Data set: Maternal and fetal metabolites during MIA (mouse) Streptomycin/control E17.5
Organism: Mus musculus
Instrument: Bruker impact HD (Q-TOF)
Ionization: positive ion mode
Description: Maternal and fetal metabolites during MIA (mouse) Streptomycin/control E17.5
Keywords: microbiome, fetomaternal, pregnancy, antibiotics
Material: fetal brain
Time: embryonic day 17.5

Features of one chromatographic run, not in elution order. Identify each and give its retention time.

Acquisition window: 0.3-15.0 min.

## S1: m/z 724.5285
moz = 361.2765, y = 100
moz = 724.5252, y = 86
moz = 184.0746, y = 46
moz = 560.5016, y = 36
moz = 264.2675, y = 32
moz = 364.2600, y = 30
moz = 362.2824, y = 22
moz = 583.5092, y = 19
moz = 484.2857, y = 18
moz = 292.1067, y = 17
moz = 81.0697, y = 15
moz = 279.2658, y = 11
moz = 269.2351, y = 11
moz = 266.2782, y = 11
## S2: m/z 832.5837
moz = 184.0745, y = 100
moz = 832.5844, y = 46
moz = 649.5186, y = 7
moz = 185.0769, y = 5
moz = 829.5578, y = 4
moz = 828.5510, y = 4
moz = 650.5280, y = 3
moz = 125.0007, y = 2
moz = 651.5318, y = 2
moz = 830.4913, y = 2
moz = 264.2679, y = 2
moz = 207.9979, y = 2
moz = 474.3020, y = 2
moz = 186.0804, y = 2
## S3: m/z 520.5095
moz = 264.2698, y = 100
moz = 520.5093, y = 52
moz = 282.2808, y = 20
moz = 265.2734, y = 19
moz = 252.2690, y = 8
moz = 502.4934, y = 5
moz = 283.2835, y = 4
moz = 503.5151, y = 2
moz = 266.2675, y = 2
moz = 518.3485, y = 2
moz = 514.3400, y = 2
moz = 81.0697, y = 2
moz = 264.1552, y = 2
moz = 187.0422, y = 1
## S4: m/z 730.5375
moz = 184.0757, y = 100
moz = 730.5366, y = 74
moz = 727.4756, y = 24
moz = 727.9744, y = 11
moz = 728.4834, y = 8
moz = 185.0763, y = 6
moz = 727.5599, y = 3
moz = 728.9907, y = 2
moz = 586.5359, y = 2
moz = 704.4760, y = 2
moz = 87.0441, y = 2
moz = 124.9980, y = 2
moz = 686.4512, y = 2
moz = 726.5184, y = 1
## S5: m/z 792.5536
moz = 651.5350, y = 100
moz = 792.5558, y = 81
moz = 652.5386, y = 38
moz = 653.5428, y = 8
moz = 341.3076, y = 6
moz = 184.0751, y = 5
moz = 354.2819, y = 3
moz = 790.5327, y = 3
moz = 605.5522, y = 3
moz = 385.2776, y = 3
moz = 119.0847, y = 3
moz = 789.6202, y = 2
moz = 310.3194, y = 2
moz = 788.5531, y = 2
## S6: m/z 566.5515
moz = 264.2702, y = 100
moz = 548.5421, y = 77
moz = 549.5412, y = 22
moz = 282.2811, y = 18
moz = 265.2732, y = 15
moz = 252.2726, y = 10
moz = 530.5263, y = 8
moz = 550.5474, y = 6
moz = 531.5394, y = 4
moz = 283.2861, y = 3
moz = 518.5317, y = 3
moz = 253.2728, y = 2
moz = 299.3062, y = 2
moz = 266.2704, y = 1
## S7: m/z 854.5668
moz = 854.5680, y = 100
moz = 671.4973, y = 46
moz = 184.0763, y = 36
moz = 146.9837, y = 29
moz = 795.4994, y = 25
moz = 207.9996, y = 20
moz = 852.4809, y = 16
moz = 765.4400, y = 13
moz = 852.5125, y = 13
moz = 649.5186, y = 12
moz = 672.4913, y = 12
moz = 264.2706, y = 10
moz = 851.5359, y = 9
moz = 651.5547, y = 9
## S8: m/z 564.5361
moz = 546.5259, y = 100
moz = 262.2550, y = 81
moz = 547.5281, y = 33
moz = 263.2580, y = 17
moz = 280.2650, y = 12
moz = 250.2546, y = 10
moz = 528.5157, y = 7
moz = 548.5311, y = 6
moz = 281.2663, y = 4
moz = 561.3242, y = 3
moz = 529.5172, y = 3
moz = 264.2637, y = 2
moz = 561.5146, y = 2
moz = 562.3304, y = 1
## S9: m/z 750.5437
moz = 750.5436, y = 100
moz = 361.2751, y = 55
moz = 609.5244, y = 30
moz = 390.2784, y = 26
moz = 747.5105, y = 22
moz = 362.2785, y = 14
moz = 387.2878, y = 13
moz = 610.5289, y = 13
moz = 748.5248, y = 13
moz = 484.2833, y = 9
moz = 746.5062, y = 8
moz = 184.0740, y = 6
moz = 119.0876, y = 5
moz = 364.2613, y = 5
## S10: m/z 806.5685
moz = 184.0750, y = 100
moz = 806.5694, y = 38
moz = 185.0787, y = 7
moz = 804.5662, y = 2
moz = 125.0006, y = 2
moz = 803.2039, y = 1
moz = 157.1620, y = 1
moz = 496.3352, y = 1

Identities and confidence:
S1 (724.5285): Ion formula C41H75NO7P+; adduct and structure open. Class: Glycerophospholipids. RT 12.2 min.
S2 (832.5837): Level 3: PC 40:7 | C48H82NO8P | [M+H]+. RT 14.7 min.
S3 (520.5095): Cer 18:1;O2/16:0, C34H67NO3, [M+H-H2O]+; ceramide by its class-specific fragments. RT 12.1 min.
S4 (730.5375): PC 32:2, C40H76NO8P, [M+H]+; phosphatidylcholine by its class-specific fragments. RT 12.4 min.
S5 (792.5536): PE 40:6, C45H78NO8P, [M+H]+; phosphatidylethanolamine by its class-specific fragments. RT 12.8 min.
S6 (566.5515): Level 3: Cer 18:1;O2/18:0 | C36H71NO3 | [M+H]+. RT 13.1 min.
S7 (854.5668): [M+Na]+ of PC 40:7, C48H82NO8P. Another ion of the same compound would help confirm this. Estimated probability 0.92. RT 14.7 min.
S8 (564.5361): Fragments: 546.5259 C36H68NO2+, 528.5157 C36H66NO+, 280.2650 C18H34NO+, 262.2550 C18H32N+, 250.2546 C17H32N+. Likely formula C36H69NO3 ([M+H]+, ion C36H70NO3+). Class: Sphingolipids. Estimated probability 1.00. RT 12.2 min.
S9 (750.5437): Ion formula C43H77NO7P+; adduct and structure open. Class: Glycerophospholipids. RT 11.9 min.
S10 (806.5685): PC 38:6, C46H80NO8P, [M+H]+; phosphatidylcholine by its class-specific fragments. RT 13.4 min.
